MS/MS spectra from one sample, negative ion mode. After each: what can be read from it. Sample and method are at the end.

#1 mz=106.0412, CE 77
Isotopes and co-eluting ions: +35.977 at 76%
41.0146 36
65.0148 14 C3HN2- (C2H3N lost)
106.0411 100 C5H4N3- precursor
-> Composition C5H4N3-; not identified further. Possibly formed in the source. Retention 2.2 min.

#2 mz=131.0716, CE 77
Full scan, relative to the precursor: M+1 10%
69.0349 12 C4H5O- (C2H6O2 lost)
85.0660 100 C5H9O- (CH2O2 lost)
131.0714 96 C6H11O3- precursor
-> Composition C6H11O3-; not identified further. Retention 2.3 min.

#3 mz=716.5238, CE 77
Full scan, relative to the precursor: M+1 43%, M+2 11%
78.9592 14 O3P-
140.0120 5 C2H7NO4P-
196.0383 3
253.2180 6 C16H29O2-
254.2209 3
255.2331 39 C16H31O2-
281.2488 100 C18H33O2-
282.2523 2
283.2624 1
452.2782 2
-> Level 3: PE 16:0_18:1 | C39H76NO8P | [M-H]-. Retention 2.3 min.

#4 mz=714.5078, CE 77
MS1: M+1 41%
78.9592 18 O3P-
122.0024 1
140.0122 6 C2H7NO4P-
196.0391 2
253.2175 100 C16H29O2-
255.2325 1
279.2326 2
281.2487 50 C18H33O2-
281.2885 2
478.2939 2
-> Level 3: PE 16:1_18:1 | C39H74NO8P | [M-H]-. Double-bond positions are not determined. Retention 2.3 min.

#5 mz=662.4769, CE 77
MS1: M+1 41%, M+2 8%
78.9591 18 O3P-
120.0712 2
124.9192 2
140.0121 4
227.2020 100 C14H27O2-
255.2331 42 C16H31O2-
351.2851 2
642.1931 2
-> PE 14:0_16:0, C35H70NO8P, [M-H]-; phosphatidylethanolamine by its class-specific fragments. Retention 2.3 min.

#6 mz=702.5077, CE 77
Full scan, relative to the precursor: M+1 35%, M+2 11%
78.9591 16 O3P-
140.0121 8 C2H7NO4P-
196.0384 4
241.2185 2
253.2205 5
255.2328 36 C16H31O2-
267.2332 100 C17H31O2-
281.2498 3
436.6578 2
467.5713 2
-> Head-group and chain ions give phosphatidylethanolamine: PE 16:0_17:1, C38H74NO8P, [M-H]-. Retention 2.3 min.

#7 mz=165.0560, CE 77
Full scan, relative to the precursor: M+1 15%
46.9926 23
73.9606 25
93.0347 56 C6H5O- (C3H4O2 lost)
108.9665 28
119.0503 56 C8H7O- (CH2O2 lost)
147.0459 100 C9H7O2- (H2O lost)
165.0562 46 C9H9O3- precursor
-> Composition C9H9O3-; not identified further. Retention 2.3 min.

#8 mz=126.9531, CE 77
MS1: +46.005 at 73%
41.9988 19
44.9983 69 CHO2- (H2OS2 lost)
59.0142 19
79.9575 100
80.9656 50 HO3S- (CH2S lost)
118.8857 18
126.9532 72 CH3O3S2- precursor
-> Likely formula CH4O3S2 ([M-H]-, ion CH3O3S2-). Retention 2.3 min.
Ranked candidates for CH4O3S2 [M-H]-: sulfanylmethanesulfonic acid, O=S(=O)(O)CS: 0.38; sulfosulfanylmethane, CSS(=O)(=O)O: 0.37; not listed: 0.25

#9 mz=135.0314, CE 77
65.0147 16 C3HN2- (C2H2N2O lost)
66.0098 9
92.0256 62 C4H2N3- (HNCO lost)
99.9259 14
108.0400 4
132.9787 4
135.0315 100 C5H3N4O- precursor
-> Composition C5H3N4O-; not identified further. Likely class: Imidazopyrimidines. Retention 2.3 min.

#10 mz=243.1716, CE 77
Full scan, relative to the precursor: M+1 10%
87.8636 27
110.0250 37 C5H4NO2-
130.0876 77 C6H12NO2-
199.1814 77 C11H23N2O- (CO2 lost)
243.1718 100 C12H23N2O3- precursor
-> Likely formula C12H24N2O3 ([M-H]-, ion C12H23N2O3-). Likely class: Carboxylic acids and derivatives. Retention 2.3 min.
Ranked candidates for C12H24N2O3 [M-H]-: H-Leu-Ile-OH, CCC(C)C(NC(=O)C(N)CC(C)C)C(=O)O: 0.15; Leucylleucine, CC(C)CC(N)C(=O)NC(CC(C)C)C(=O)O: 0.08; Isoleucylisoleucine, CCC(C)C(N)C(=O)NC(C(=O)O)C(C)CC: 0.07; H-Ile-Leu-OH, CCC(C)C(N)C(=O)NC(CC(C)C)C(=O)O: 0.05; not listed: 0.65

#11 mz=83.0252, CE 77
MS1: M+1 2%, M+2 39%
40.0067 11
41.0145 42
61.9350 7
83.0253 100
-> Composition C3H3N2O-; not identified further. Retention 2.3 min.
Ranked candidates for C3H4N2O [M-H]-: 1,3-Dihydroimidazol-2-one, O=c1[nH]cc[nH]1: 0.28; Cyanoacetamide, N#CCC(N)=O: 0.05; 4H-1,3-oxazol-5-imine, N=C1CN=CO1: 0.05; not listed: 0.62

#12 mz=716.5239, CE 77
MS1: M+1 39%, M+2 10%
78.9592 19 O3P-
140.0118 6 C2H7NO4P-
196.0381 4
253.2176 6 C16H29O2-
254.2199 3
255.2331 41 C16H31O2-
281.2488 100 C18H33O2-
282.2530 1
283.2614 2
452.2794 2
-> [M-H]- of PE 16:0_18:1, C39H76NO8P (rule-based lipid annotation). Double-bond positions are not determined. Retention 2.3 min.

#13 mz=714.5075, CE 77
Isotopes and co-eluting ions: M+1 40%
78.9592 15 O3P-
140.0119 5 C2H7NO4P-
196.0384 4
253.2175 100 C16H29O2-
279.2332 2
281.2488 45 C18H33O2-
281.2890 2
367.1429 1
460.2854 1
478.2986 1
-> Fragments are those of a phosphatidylethanolamine. Mass fits PE 16:1_18:1, C39H74NO8P, as [M-H]-. Retention 2.3 min.

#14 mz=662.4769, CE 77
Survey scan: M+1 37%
78.9591 15 O3P-
122.0017 2
140.0122 6 C2H7NO4P-
189.1857 2
196.0390 3
227.2018 100 C14H27O2-
236.0564 2
255.2332 34 C16H31O2-
255.9248 2
403.3209 2
-> PE 14:0_16:0, C35H70NO8P, [M-H]-; phosphatidylethanolamine by its class-specific fragments. Retention 2.3 min.

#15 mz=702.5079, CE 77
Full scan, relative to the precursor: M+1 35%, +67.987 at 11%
78.9593 15 O3P-
140.0125 5 C2H7NO4P-
196.0391 5 C5H11NO5P-
255.2012 4
255.2336 36 C16H31O2-
261.0641 2
267.2333 100 C17H31O2-
-> Lipid: PE 16:0_17:1 (C38H74NO8P, [M-H]-). Retention 2.3 min.

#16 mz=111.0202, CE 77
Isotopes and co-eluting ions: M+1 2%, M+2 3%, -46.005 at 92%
41.9986 100 CNO- (C3H3NO lost)
64.9232 6
76.1095 7
111.0199 78 C4H3N2O2- precursor
-> Composition C4H3N2O2-; not identified further. Retention 2.3 min.

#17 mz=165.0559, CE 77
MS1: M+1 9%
79.9572 35
93.0349 78 C6H5O- (C3H4O2 lost)
119.0498 45 C8H7O- (CH2O2 lost)
147.0455 100 C9H7O2- (H2O lost)
165.0566 53 C9H9O3- precursor
-> Composition C9H9O3-; not identified further. Retention 2.3 min.

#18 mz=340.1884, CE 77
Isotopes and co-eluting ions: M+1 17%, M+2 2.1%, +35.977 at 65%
82.0303 8 C4H4NO-
116.0719 100 C5H10NO2-
127.0512 12 C5H7N2O2-
130.0875 39 C6H12NO2-
180.1033 13 C10H14NO2-
183.1142 8 C9H15N2O2-
209.0936 12 C10H13N2O3-
223.1086 45 C11H15N2O3-
296.1982 33 C15H26N3O3- (CO2 lost)
340.1872 47 C16H26N3O5- precursor
-> Composition C16H26N3O5-; not identified further. Retention 2.4 min.

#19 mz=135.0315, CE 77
65.0148 11 C3HN2- (C2H2N2O lost)
65.9984 3 C3NO- (C2H3N3 lost)
66.0099 8
92.0256 58 C4H2N3- (HNCO lost)
99.9259 9
108.0331 3
135.0317 100 C5H3N4O- precursor
-> Composition C5H3N4O-; not identified further. Likely class: Imidazopyrimidines. Retention 2.4 min.

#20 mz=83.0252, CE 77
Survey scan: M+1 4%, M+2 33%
41.0145 41
68.0020 8 C2N2O-•
83.0253 100 C3H3N2O- precursor
-> Likely formula C3H4N2O ([M-H]-, ion C3H3N2O-). Retention 2.4 min.
Ranked candidates for C3H4N2O [M-H]-: N-cyanoacetamide, CC(=O)NC#N: 0.43; not listed: 0.57

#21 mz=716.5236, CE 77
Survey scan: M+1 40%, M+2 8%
78.9592 16 O3P-
140.0122 5 C2H7NO4P-
196.0383 3
253.2173 6 C16H29O2-
254.2204 3
255.2331 43 C16H31O2-
281.2488 100 C18H33O2-
282.2531 2
283.2609 2
452.2812 2
-> Lipid: PE 16:0_18:1 (C39H76NO8P, [M-H]-). Retention 2.4 min.

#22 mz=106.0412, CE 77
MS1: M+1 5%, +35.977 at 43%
41.0146 56
64.0192 10 C4H2N- (CH2N2 lost)
65.0147 12 C3HN2- (C2H3N lost)
106.0413 100 C5H4N3- precursor
-> Composition C5H4N3-; not identified further. Possibly formed in the source. Retention 2.4 min.

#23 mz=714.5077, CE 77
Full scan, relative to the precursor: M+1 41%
78.9591 18 O3P-
122.0012 1
140.0123 6 C2H7NO4P-
196.0389 4
253.2176 100 C16H29O2-
279.2326 2
281.2166 1
281.2488 48 C18H33O2-
478.2942 2
563.8577 1
-> [M-H]- of PE 16:1_18:1, C39H74NO8P (rule-based lipid annotation). Retention 2.4 min.

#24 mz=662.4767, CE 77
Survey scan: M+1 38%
78.9593 13 O3P-
140.0121 5 C2H7NO4P-
151.8945 2
166.8001 2
177.9114 3
227.2019 100 C14H27O2-
240.2847 3
255.2329 33 C16H31O2-
-> Level 3: PE 14:0_16:0 | C35H70NO8P | [M-H]-. The spectrum gives chain length, not branching or attachment site. Retention 2.4 min.

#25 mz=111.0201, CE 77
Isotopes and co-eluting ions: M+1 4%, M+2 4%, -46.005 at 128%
41.9986 100 CNO- (C3H3NO lost)
73.0202 6
90.9875 6
111.0203 68 C4H3N2O2- precursor
-> Composition C4H3N2O2-; not identified further. Retention 2.4 min.

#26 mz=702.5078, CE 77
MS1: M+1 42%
78.9591 15 O3P-
140.0119 4
206.0580 3
253.2169 4
255.2332 38 C16H31O2-
267.1962 3
267.2331 100 C17H31O2-
267.2706 3
281.2501 4
452.2791 3
-> Head-group and chain ions give phosphatidylethanolamine: PE 16:0_17:1, C38H74NO8P, [M-H]-. Retention 2.4 min.

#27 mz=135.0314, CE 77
65.0147 14 C3HN2- (C2H2N2O lost)
66.0099 7
80.9650 2
92.0255 64 C4H2N3- (HNCO lost)
99.9261 7
135.0315 100 C5H3N4O- precursor
-> Composition C5H3N4O-; not identified further. Likely class: Imidazopyrimidines. Retention 2.4 min.

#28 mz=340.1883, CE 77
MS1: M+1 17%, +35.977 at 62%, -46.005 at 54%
116.0719 100 C5H10NO2-
127.0517 10 C5H7N2O2-
130.0880 30 C6H12NO2-
180.1047 10
183.1141 12 C9H15N2O2-
185.1666 7 C10H21N2O-
197.1300 9 C10H17N2O2-
223.1098 28 C11H15N2O3-
296.1987 26 C15H26N3O3- (CO2 lost)
340.1883 38 C16H26N3O5- precursor
-> Composition C16H26N3O5-; not identified further. Retention 2.4 min.

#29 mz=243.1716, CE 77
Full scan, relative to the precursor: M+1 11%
130.0876 68 C6H12NO2-
136.8787 26
199.1819 74 C11H23N2O- (CO2 lost)
243.1715 100 C12H23N2O3- precursor
-> Likely formula C12H24N2O3 ([M-H]-, ion C12H23N2O3-). Likely class: Carboxylic acids and derivatives. Retention 2.4 min.
Ranked candidates for C12H24N2O3 [M-H]-: H-Leu-Ile-OH, CCC(C)C(NC(=O)C(N)CC(C)C)C(=O)O: 0.06; Leucylleucine, CC(C)CC(N)C(=O)NC(CC(C)C)C(=O)O: 0.06; Isoleucylisoleucine, CCC(C)C(N)C(=O)NC(C(=O)O)C(C)CC: 0.05; H-Ile-Leu-OH, CCC(C)C(N)C(=O)NC(CC(C)C)C(=O)O: 0.04; not listed: 0.79

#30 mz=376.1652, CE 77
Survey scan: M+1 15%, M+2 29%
116.0717 47 C5H10NO2-
217.9859 45 C7H5ClNO5-
223.1083 60 C11H15N2O3-
340.1885 100 C16H26N3O5- (HCl lost)
-> Likely formula C16H27N3O5 ([M+Cl]-, ion C16H27ClN3O5-). Another ion of the same compound would help confirm this. Retention 2.4 min.

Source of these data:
Source: Escherichia coli
Mass spectrometer: Thermo Orbitrap Exploris 240
Material: bacterial cell pellet
Dose: 4x MIC
Time: 2 h
Strain: clinical isolate
Title: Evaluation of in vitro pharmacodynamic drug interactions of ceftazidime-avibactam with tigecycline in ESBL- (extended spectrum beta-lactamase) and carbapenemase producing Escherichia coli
